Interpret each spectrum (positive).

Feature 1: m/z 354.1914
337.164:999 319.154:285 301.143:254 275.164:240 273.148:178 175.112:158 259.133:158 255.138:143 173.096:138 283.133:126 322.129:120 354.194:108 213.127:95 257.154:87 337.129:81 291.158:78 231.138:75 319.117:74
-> The ion is C18H28NO6+. tR 321 s.
Peaks: 173.096 C12H13O+; 175.112 C12H15O+; 213.127 C15H17O+; 231.138 C15H19O2+; 255.138 C17H19O2+ (loss of CH9NO4); 257.154 C17H21O2+ (loss of CH7NO4); 259.133 C16H19O3+ (loss of C2H9NO3); 273.148 C17H21O3+ (loss of CH7NO3); 275.164 C17H23O3+ (loss of CH5NO3); 283.133 C18H19O3+ (loss of H9NO3); 291.158 C17H23O4+ (loss of CH5NO2); 301.143 C18H21O4+ (loss of 2 H2O + NH3); 319.154 C18H23O5+ (loss of H2O + NH3); 337.164 C18H25O6+ (loss of NH3); 354.194 precursor

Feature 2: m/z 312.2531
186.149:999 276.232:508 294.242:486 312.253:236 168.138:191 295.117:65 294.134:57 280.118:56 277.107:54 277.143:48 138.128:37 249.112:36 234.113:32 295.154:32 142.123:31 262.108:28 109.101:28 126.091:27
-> Ion C18H34NO3+, likely [M+H]+ of C18H33NO3; structure open. tR 301 s.
Peaks: 168.138 C10H18NO+; 186.149 C10H20NO2+; 276.232 C18H30NO+ (loss of 2 H2O); 294.242 C18H32NO2+ (loss of H2O); 312.253 precursor

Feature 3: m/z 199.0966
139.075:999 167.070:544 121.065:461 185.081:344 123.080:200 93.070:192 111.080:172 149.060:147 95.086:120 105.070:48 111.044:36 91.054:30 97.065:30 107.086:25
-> Ion C10H15O4+, likely [M+H]+ of C10H14O4; structure open. tR 315 s.
Peaks: 93.070 C7H9+; 95.086 C7H11+; 105.070 C8H9+ (loss of C2H6O4); 111.080 C7H11O+ (loss of C3H4O3); 121.065 C8H9O+ (loss of C2H6O3); 123.080 C8H11O+ (loss of C2H4O3); 139.075 C8H11O2+ (loss of C2H4O2); 149.060 C9H9O2+ (loss of CH6O2); 167.070 C9H11O3+ (loss of CH4O); 185.081 C9H13O4+ (loss of CH2)

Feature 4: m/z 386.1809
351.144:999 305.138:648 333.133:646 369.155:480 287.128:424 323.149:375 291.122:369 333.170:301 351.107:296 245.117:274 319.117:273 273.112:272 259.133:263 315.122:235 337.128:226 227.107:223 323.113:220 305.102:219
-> Ion C18H28NO8+, likely [M+NH4]+ of C18H24O8; structure open. tR 299 s.
Peaks: 227.107 C15H15O2+; 245.117 C15H17O3+; 259.133 C16H19O3+; 273.112 C16H17O4+; 287.128 C17H19O4+ (loss of CH9NO4); 291.122 C16H19O5+ (loss of C2H9NO3); 305.102 C16H17O6+ (loss of C2H11NO2); 305.138 C17H21O5+ (loss of CH7NO3); 315.122 C18H19O5+ (loss of H9NO3); 319.117 C17H19O6+ (loss of CH9NO2); 323.113 C16H19O7+ (loss of C2H9NO); 323.149 C17H23O6+ (loss of CH5NO2); 333.133 C18H21O6+ (loss of 2 H2O + NH3); 337.128 C17H21O7+ (loss of CH7NO); 351.144 C18H23O7+ (loss of H2O + NH3); 369.155 C18H25O8+ (loss of NH3)

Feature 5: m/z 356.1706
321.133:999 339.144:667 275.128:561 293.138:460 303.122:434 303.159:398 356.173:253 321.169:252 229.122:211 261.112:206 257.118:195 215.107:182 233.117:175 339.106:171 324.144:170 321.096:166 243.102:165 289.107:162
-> The ion is C17H26NO7+. tR 293 s.
Peaks: 215.107 C14H15O2+; 229.122 C15H17O2+; 233.117 C14H17O3+; 243.102 C15H15O3+; 257.118 C16H17O3+ (loss of CH9NO4); 261.112 C15H17O4+ (loss of C2H9NO3); 275.128 C16H19O4+ (loss of CH7NO3); 289.107 C16H17O5+ (loss of CH9NO2); 293.138 C16H21O5+ (loss of CH5NO2); 303.122 C17H19O5+ (loss of 2 H2O + NH3); 321.133 C17H21O6+ (loss of H2O + NH3); 324.144 C16H22NO6+ (loss of CH4O); 339.144 C17H23O7+ (loss of NH3); 356.173 precursor

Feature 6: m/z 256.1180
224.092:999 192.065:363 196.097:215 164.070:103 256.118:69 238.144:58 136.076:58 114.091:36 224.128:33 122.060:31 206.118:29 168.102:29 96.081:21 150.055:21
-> Ion C12H18NO5+, likely [M+H]+ of C12H17NO5; structure open. tR 283 s.
Peaks: 136.076 C8H10NO+; 164.070 C9H10NO2+ (loss of C3H8O3); 192.065 C10H10NO3+ (loss of C2H8O2); 196.097 C10H14NO3+ (loss of C2H4O2); 224.092 C11H14NO4+ (loss of CH4O); 256.118 precursor
Possible structures for C12H17NO5 [M+H]+ (probability): 0.08 COC(=O)CCC1(C)C=C(CC(=O)OC)NC1=O; 0.06 COC(=O)C=C1CNC(=O)C1(C)CCC(=O)OC; 0.04 COC(=O)CCC1C(=O)NC2(C)OC(=O)CC12C; 0.82 something else

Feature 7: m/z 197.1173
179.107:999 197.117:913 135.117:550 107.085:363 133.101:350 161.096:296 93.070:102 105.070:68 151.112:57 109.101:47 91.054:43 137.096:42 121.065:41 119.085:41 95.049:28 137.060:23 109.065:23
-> C11H16O3, seen as [M+H]+. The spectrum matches Loliolide, CC1(C)CC(O)CC2(C)OC(=O)C=C12 (MSI level 2). No standard was run, so an isomer is possible. tR 297 s.
Peaks: 91.054 C7H7+; 93.070 C7H9+; 95.049 C6H7O+; 105.070 C8H9+ (loss of C3H8O3); 107.085 C8H11+ (loss of C3H6O3); 109.065 C7H9O+ (loss of C4H8O2); 109.101 C8H13+ (loss of C3H4O3); 119.085 C9H11+ (loss of C2H6O3); 121.065 C8H9O+ (loss of C3H8O2); 135.117 C10H15+ (loss of CH2O3); 137.060 C8H9O2+ (loss of C3H8O); 137.096 C9H13O+ (loss of C2H4O2); 151.112 C10H15O+ (loss of CH2O2); 161.096 C11H13O+ (loss of 2 H2O); 179.107 C11H15O2+ (loss of H2O); 197.117 precursor

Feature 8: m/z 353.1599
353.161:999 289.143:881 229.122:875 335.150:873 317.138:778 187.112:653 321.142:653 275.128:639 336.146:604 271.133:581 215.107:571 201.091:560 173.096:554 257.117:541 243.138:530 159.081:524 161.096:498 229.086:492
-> Ion C18H25O7+, likely [M+H]+ of C18H24O7; structure open. tR 314 s.
Peaks: 159.081 C11H11O+; 161.096 C11H13O+; 173.096 C12H13O+; 187.112 C13H15O+; 201.091 C13H13O2+; 215.107 C14H15O2+; 229.122 C15H17O2+; 243.138 C16H19O2+; 257.117 C16H17O3+ (loss of C2H8O4); 271.133 C17H19O3+ (loss of CH6O4); 275.128 C16H19O4+ (loss of C2H6O3); 289.143 C17H21O4+ (loss of CH2O2 + H2O); 317.138 C18H21O5+ (loss of 2 H2O); 335.150 C18H23O6+ (loss of H2O); 353.161 precursor

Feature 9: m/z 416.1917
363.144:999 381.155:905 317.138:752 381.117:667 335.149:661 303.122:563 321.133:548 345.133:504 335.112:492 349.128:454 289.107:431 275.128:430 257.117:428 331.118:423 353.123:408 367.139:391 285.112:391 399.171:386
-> Ion C19H30NO9+, likely [M+NH4]+ of C19H26O9; structure open. tR 289 s.
Peaks: 257.117 C16H17O3+; 275.128 C16H19O4+; 285.112 C17H17O4+; 289.107 C16H17O5+; 303.122 C17H19O5+; 317.138 C18H21O5+ (loss of CH9NO4); 321.133 C17H21O6+ (loss of C2H9NO3); 331.118 C18H19O6+ (loss of CH11NO3); 335.112 C17H19O7+ (loss of C2H11NO2); 335.149 C18H23O6+ (loss of CH7NO3); 345.133 C19H21O6+ (loss of H9NO3); 349.128 C18H21O7+ (loss of CH9NO2); 353.123 C17H21O8+ (loss of C2H9NO); 363.144 C19H23O7+ (loss of 2 H2O + NH3); 367.139 C18H23O8+ (loss of CH7NO); 381.155 C19H25O8+ (loss of H2O + NH3)

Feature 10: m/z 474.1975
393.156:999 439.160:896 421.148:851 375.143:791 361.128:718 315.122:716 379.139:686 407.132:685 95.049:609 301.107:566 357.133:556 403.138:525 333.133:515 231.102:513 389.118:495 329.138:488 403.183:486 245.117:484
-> The ion is C21H32NO11+. tR 296 s.
Peaks: 95.049 C6H7O+; 231.102 C14H15O3+; 245.117 C15H17O3+; 315.122 C18H19O5+; 329.138 C19H21O5+; 333.133 C18H21O6+; 357.133 C20H21O6+; 361.128 C19H21O7+; 375.143 C20H23O7+ (loss of CH9NO4); 379.139 C19H23O8+ (loss of C2H9NO3); 393.156 C20H25O8+ (loss of CH7NO3); 403.138 C21H23O8+ (loss of H9NO3); 403.183 C18H29NO9+•; 421.148 C21H25O9+ (loss of 2 H2O + NH3); 439.160 C21H27O10+ (loss of H2O + NH3)

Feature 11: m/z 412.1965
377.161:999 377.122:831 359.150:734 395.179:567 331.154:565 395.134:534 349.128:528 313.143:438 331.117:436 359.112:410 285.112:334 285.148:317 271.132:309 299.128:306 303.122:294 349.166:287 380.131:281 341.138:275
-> Ion C20H30NO8+, likely [M+NH4]+ of C20H26O8; structure open. tR 286 s.
Peaks: 271.132 C17H19O3+; 285.112 C17H17O4+; 285.148 C18H21O3+; 299.128 C18H19O4+; 303.122 C17H19O5+; 313.143 C19H21O4+ (loss of CH9NO4); 331.117 C18H19O6+ (loss of C2H11NO2); 331.154 C19H23O5+ (loss of CH7NO3); 341.138 C20H21O5+ (loss of H9NO3); 349.128 C18H21O7+ (loss of C2H9NO); 349.166 C19H25O6+ (loss of CH5NO2); 359.150 C20H23O6+ (loss of 2 H2O + NH3); 377.161 C20H25O7+ (loss of H2O + NH3)

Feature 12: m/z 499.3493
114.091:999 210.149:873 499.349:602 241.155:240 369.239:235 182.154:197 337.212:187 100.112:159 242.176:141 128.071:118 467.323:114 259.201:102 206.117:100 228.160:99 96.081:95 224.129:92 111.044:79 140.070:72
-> Ion C25H47N4O6+, likely [M+H]+ of C25H46N4O6; structure open. Class: Fatty Acyls. tR 309 s.
Peaks: 96.081 C6H10N+; 100.112 C6H14N+; 111.044 C6H7O2+; 114.091 C6H12NO+; 128.071 C6H10NO2+; 140.070 C7H10NO2+; 182.154 C11H20NO+; 206.117 C12H16NO2+; 210.149 C12H20NO2+; 224.129 C12H18NO3+; 228.160 C12H22NO3+; 241.155 C12H21N2O3+; 242.176 C13H24NO3+; 259.201 C13H27N2O3+; 337.212 C18H29N2O4+; 369.239 C19H33N2O5+; 467.323 C24H43N4O5+ (loss of CH4O); 499.349 precursor

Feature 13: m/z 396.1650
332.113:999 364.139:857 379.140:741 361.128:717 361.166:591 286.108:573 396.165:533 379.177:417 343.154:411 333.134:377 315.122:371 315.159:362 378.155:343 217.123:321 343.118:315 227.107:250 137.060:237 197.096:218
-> Tentative composition C19H26NO8+. tR 302 s.
Peaks: 137.060 C8H9O2+; 197.096 C14H13O+; 217.123 C14H17O2+; 227.107 C15H15O2+; 286.108 C16H16NO4+; 315.122 C18H19O5+ (loss of CH7NO3); 332.113 C17H18NO6+ (loss of C2H8O2); 333.134 C18H21O6+ (loss of CH5NO2); 343.118 C19H19O6+ (loss of 2 H2O + NH3); 361.128 C19H21O7+ (loss of H2O + NH3); 364.139 C18H22NO7+ (loss of CH4O); 378.155 C19H24NO7+ (loss of H2O); 379.140 C19H23O8+ (loss of NH3); 396.165 precursor

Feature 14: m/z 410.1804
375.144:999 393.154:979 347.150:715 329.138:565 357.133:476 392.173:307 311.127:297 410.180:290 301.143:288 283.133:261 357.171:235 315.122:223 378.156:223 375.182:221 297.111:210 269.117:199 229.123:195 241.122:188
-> The ion is C20H28NO8+. tR 314 s.
Peaks: 229.123 C15H17O2+; 241.122 C16H17O2+; 269.117 C17H17O3+; 283.133 C18H19O3+; 297.111 C18H17O4+; 301.143 C18H21O4+; 311.127 C19H19O4+ (loss of CH9NO4); 315.122 C18H19O5+ (loss of C2H9NO3); 329.138 C19H21O5+ (loss of CH7NO3); 347.150 C19H23O6+ (loss of CH5NO2); 357.133 C20H21O6+ (loss of 2 H2O + NH3); 375.144 C20H23O7+ (loss of H2O + NH3); 378.156 C19H24NO7+ (loss of CH4O); 393.154 C20H25O8+ (loss of NH3); 410.180 precursor

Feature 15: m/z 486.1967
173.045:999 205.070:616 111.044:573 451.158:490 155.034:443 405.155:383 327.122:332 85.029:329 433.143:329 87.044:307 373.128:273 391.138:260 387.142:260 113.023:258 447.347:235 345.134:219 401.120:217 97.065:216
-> Ion C22H32NO11+, likely [M+NH4]+ of C22H28O11; structure open. tR 296 s.
Peaks: 85.029 C4H5O2+; 87.044 C4H7O2+; 97.065 C6H9O+; 111.044 C6H7O2+; 113.023 C5H5O3+; 155.034 C7H7O4+; 173.045 C7H9O5+; 205.070 C8H13O6+; 327.122 C19H19O5+; 345.134 C19H21O6+; 373.128 C20H21O7+; 391.138 C20H23O8+ (loss of C2H9NO3); 405.155 C21H25O8+ (loss of CH7NO3)

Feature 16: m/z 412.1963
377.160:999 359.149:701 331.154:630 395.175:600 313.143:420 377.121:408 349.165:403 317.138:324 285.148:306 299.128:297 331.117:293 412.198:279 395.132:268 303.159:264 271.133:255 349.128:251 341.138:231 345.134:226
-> Ion C20H30NO8+, likely [M+NH4]+ of C20H26O8; structure open. tR 320 s.
Peaks: 271.133 C17H19O3+; 285.148 C18H21O3+; 299.128 C18H19O4+; 303.159 C18H23O4+; 313.143 C19H21O4+ (loss of CH9NO4); 317.138 C18H21O5+ (loss of C2H9NO3); 331.117 C18H19O6+ (loss of C2H11NO2); 331.154 C19H23O5+ (loss of CH7NO3); 341.138 C20H21O5+ (loss of H9NO3); 345.134 C19H21O6+ (loss of CH9NO2); 349.128 C18H21O7+ (loss of C2H9NO); 349.165 C19H25O6+ (loss of CH5NO2); 359.149 C20H23O6+ (loss of 2 H2O + NH3); 377.160 C20H25O7+ (loss of H2O + NH3); 412.198 precursor

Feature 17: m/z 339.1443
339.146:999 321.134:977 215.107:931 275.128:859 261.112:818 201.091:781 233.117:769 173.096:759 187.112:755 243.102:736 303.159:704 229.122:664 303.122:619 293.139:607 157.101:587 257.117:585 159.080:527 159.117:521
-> Ion C17H23O7+, likely [M+H]+ of C17H22O7; structure open. tR 315 s.
Peaks: 159.080 C11H11O+; 159.117 C12H15+; 173.096 C12H13O+; 187.112 C13H15O+; 201.091 C13H13O2+; 215.107 C14H15O2+; 229.122 C15H17O2+; 233.117 C14H17O3+; 243.102 C15H15O3+ (loss of C2H8O4); 257.117 C16H17O3+ (loss of CH6O4); 261.112 C15H17O4+ (loss of C2H6O3); 275.128 C16H19O4+ (loss of CH2O2 + H2O); 293.139 C16H21O5+ (loss of CH2O2); 303.122 C17H19O5+ (loss of 2 H2O); 321.134 C17H21O6+ (loss of H2O); 339.146 precursor

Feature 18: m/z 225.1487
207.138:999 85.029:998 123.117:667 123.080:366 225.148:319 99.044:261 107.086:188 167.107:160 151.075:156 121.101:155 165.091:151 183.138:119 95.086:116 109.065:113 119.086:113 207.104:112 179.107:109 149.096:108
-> The ion is C13H21O3+. tR 312 s.
Peaks: 85.029 C4H5O2+; 95.086 C7H11+; 99.044 C5H7O2+; 107.086 C8H11+; 109.065 C7H9O+; 119.086 C9H11+; 121.101 C9H13+; 123.080 C8H11O+; 123.117 C9H15+; 149.096 C10H13O+ (loss of C3H8O2); 151.075 C9H11O2+ (loss of C4H10O); 165.091 C10H13O2+ (loss of C3H8O); 167.107 C10H15O2+ (loss of C3H6O); 179.107 C11H15O2+ (loss of C2H6O); 183.138 C11H19O2+ (loss of C2H2O); 207.138 C13H19O2+ (loss of H2O); 225.148 precursor

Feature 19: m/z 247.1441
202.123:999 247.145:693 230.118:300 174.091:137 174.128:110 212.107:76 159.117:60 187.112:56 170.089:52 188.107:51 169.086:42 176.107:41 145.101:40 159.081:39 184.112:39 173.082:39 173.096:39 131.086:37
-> The ion is C14H19N2O2+. tR 302 s.
Peaks: 159.117 C12H15+ (loss of C2H4N2O2); 174.091 C11H12NO+ (loss of C3H7NO); 174.128 C12H16N+ (loss of C2H3NO2); 176.107 C11H14NO+ (loss of C3H5NO); 187.112 C13H15O+ (loss of CH4N2O); 188.107 C12H14NO+ (loss of C2H5NO); 202.123 C13H16NO+ (loss of CH3NO); 212.107 C14H14NO+ (loss of H2O + NH3); 230.118 C14H16NO2+ (loss of NH3); 247.145 precursor

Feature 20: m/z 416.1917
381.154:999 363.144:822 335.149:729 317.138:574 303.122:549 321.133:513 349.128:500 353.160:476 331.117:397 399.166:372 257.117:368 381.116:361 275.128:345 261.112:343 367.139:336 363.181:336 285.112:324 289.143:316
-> Ion C19H30NO9+, likely [M+NH4]+ of C19H26O9; structure open. tR 320 s.
Peaks: 257.117 C16H17O3+; 275.128 C16H19O4+; 285.112 C17H17O4+; 289.143 C17H21O4+; 303.122 C17H19O5+; 317.138 C18H21O5+ (loss of CH9NO4); 321.133 C17H21O6+ (loss of C2H9NO3); 331.117 C18H19O6+ (loss of CH11NO3); 335.149 C18H23O6+ (loss of CH7NO3); 349.128 C18H21O7+ (loss of CH9NO2); 353.160 C18H25O7+ (loss of CH5NO2); 363.144 C19H23O7+ (loss of 2 H2O + NH3); 367.139 C18H23O8+ (loss of CH7NO); 381.154 C19H25O8+ (loss of H2O + NH3); 399.166 C19H27O9+ (loss of NH3)

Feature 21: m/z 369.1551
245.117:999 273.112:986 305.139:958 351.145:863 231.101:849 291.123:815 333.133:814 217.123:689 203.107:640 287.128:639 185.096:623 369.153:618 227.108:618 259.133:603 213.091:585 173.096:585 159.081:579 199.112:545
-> The ion is C18H25O8+. tR 305 s.
Peaks: 159.081 C11H11O+; 173.096 C12H13O+; 185.096 C13H13O+; 199.112 C14H15O+; 203.107 C13H15O2+; 217.123 C14H17O2+; 227.108 C15H15O2+; 231.101 C14H15O3+; 245.117 C15H17O3+; 259.133 C16H19O3+; 273.112 C16H17O4+ (loss of C2H8O4); 287.128 C17H19O4+ (loss of CH6O4); 291.123 C16H19O5+ (loss of C2H6O3); 305.139 C17H21O5+ (loss of CH2O2 + H2O); 333.133 C18H21O6+ (loss of 2 H2O); 351.145 C18H23O7+ (loss of H2O); 369.153 precursor

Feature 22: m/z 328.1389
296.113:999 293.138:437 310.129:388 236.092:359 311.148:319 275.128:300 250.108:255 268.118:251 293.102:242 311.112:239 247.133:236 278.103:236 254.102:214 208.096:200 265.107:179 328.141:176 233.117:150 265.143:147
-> The ion is C15H22NO7+. tR 291 s.
Peaks: 208.096 C11H14NO3+; 233.117 C14H17O3+ (loss of CH5NO4); 236.092 C12H14NO4+ (loss of C3H8O3); 250.108 C13H16NO4+ (loss of C2H6O3); 254.102 C12H16NO5+ (loss of C3H6O2); 265.107 C14H17O5+ (loss of CH5NO2); 268.118 C13H18NO5+ (loss of C2H4O2); 278.103 C14H16NO5+ (loss of CH6O2); 293.102 C15H17O6+ (loss of H2O + NH3); 296.113 C14H18NO6+ (loss of CH4O); 310.129 C15H20NO6+ (loss of H2O); 311.112 C15H19O7+ (loss of NH3); 328.141 precursor

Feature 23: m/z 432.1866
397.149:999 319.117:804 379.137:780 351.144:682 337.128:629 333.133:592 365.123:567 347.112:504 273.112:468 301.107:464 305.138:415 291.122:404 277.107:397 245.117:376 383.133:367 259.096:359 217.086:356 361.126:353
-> Ion C19H30NO10+, likely [M+NH4]+ of C19H26O10; structure open. tR 294 s.
Peaks: 217.086 C13H13O3+; 273.112 C16H17O4+; 291.122 C16H19O5+; 301.107 C17H17O5+; 305.138 C17H21O5+; 319.117 C17H19O6+; 333.133 C18H21O6+ (loss of CH9NO4); 337.128 C17H21O7+ (loss of C2H9NO3); 347.112 C18H19O7+ (loss of CH11NO3); 351.144 C18H23O7+ (loss of CH7NO3); 365.123 C18H21O8+ (loss of CH9NO2); 379.137 C19H23O8+ (loss of 2 H2O + NH3); 383.133 C18H23O9+ (loss of CH7NO); 397.149 C19H25O9+ (loss of H2O + NH3)

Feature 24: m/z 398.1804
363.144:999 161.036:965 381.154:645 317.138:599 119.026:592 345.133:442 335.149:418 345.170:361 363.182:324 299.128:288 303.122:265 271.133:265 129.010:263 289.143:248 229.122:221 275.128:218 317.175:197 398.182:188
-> Ion C19H28NO8+, likely [M+NH4]+ of C19H24O8; structure open. tR 316 s.
Peaks: 229.122 C15H17O2+; 271.133 C17H19O3+; 275.128 C16H19O4+; 289.143 C17H21O4+; 299.128 C18H19O4+ (loss of CH9NO4); 303.122 C17H19O5+ (loss of C2H9NO3); 317.138 C18H21O5+ (loss of CH7NO3); 335.149 C18H23O6+ (loss of CH5NO2); 345.133 C19H21O6+ (loss of 2 H2O + NH3); 363.144 C19H23O7+ (loss of H2O + NH3); 381.154 C19H25O8+ (loss of NH3); 398.182 precursor

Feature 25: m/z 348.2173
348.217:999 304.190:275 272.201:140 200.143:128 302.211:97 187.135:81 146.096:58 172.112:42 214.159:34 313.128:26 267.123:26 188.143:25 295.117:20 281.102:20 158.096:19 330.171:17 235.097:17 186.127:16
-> Ion C20H30NO4+, likely [M+H]+ of C20H29NO4; structure open. tR 290 s.
Peaks: 146.096 C10H12N+; 158.096 C11H12N+; 172.112 C12H14N+; 186.127 C13H16N+; 187.135 C13H17N+•; 188.143 C13H18N+; 200.143 C14H18N+; 214.159 C15H20N+; 235.097 C13H15O4+; 272.201 C18H26NO+ (loss of C2H4O3); 302.211 C19H28NO2+ (loss of CH2O2); 304.190 C18H26NO3+ (loss of C2H4O); 348.217 precursor

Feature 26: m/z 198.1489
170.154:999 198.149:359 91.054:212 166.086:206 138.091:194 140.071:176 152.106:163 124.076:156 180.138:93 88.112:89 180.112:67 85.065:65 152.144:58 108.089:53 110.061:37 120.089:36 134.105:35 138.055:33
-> The ion is C11H20NO2+. tR 288 s.
Peaks: 85.065 C5H9O+; 88.112 C5H14N+; 91.054 C7H7+; 124.076 C7H10NO+ (loss of C4H10O); 138.091 C8H12NO+ (loss of C3H8O); 140.071 C7H10NO2+ (loss of C4H10); 152.106 C9H14NO+ (loss of C2H6O); 152.144 C10H18N+ (loss of CH2O2); 170.154 C10H20NO+ (loss of CO); 180.138 C11H18NO+ (loss of H2O); 198.149 precursor

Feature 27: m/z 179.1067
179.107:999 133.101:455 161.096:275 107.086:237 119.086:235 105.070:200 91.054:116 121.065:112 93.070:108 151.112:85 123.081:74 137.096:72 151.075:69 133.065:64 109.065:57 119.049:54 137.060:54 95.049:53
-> The ion is C11H15O2+. tR 298 s.
Peaks: 91.054 C7H7+ (loss of C4H8O2); 93.070 C7H9+ (loss of C4H6O2); 95.049 C6H7O+ (loss of C5H8O); 105.070 C8H9+ (loss of C3H6O2); 107.086 C8H11+ (loss of C3H4O2); 109.065 C7H9O+ (loss of C4H6O); 119.049 C8H7O+ (loss of C3H8O); 119.086 C9H11+ (loss of C2H4O2); 121.065 C8H9O+ (loss of C3H6O); 123.081 C8H11O+ (loss of C3H4O); 133.065 C9H9O+ (loss of C2H6O); 137.060 C8H9O2+ (loss of C3H6); 137.096 C9H13O+ (loss of C2H2O); 151.075 C9H11O2+ (loss of C2H4); 151.112 C10H15O+ (loss of CO); 161.096 C11H13O+ (loss of H2O); 179.107 precursor

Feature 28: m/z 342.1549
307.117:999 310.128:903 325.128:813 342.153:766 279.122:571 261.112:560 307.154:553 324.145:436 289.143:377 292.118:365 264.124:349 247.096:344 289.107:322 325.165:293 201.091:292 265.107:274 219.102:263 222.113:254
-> The ion is C16H24NO7+. tR 292 s.
Peaks: 201.091 C13H13O2+; 219.102 C13H15O3+; 222.113 C12H16NO3+; 247.096 C14H15O4+ (loss of C2H9NO3); 261.112 C15H17O4+ (loss of CH7NO3); 264.124 C14H18NO4+ (loss of C2H6O3); 265.107 C14H17O5+ (loss of C2H7NO2); 279.122 C15H19O5+ (loss of CH5NO2); 289.107 C16H17O5+ (loss of 2 H2O + NH3); 292.118 C15H18NO5+ (loss of CH6O2); 307.117 C16H19O6+ (loss of H2O + NH3); 310.128 C15H20NO6+ (loss of CH4O); 324.145 C16H22NO6+ (loss of H2O); 325.128 C16H21O7+ (loss of NH3); 342.153 precursor

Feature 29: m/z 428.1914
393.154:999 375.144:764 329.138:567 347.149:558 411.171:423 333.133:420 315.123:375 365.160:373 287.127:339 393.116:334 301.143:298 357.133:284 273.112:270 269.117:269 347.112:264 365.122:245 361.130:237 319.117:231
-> Ion C20H30NO9+, likely [M+NH4]+ of C20H26O9; structure open. tR 301 s.
Peaks: 269.117 C17H17O3+; 287.127 C17H19O4+; 301.143 C18H21O4+; 315.123 C18H19O5+; 319.117 C17H19O6+; 329.138 C19H21O5+ (loss of CH9NO4); 333.133 C18H21O6+ (loss of C2H9NO3); 347.112 C18H19O7+ (loss of C2H11NO2); 347.149 C19H23O6+ (loss of CH7NO3); 357.133 C20H21O6+ (loss of H9NO3); 361.130 C19H21O7+ (loss of CH9NO2); 365.122 C18H21O8+ (loss of C2H9NO); 365.160 C19H25O7+ (loss of CH5NO2); 375.144 C20H23O7+ (loss of 2 H2O + NH3); 393.154 C20H25O8+ (loss of H2O + NH3)

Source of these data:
Source given for the study: environmental samples
MS platform: Q Exactive
Preparation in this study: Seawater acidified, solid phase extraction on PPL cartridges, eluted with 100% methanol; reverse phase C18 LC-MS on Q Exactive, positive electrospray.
Extract: solid phase extraction (PPL), methanol
Material: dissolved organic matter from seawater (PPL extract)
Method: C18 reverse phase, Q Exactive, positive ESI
Dataset: Lab ETNP 2017 and 2018
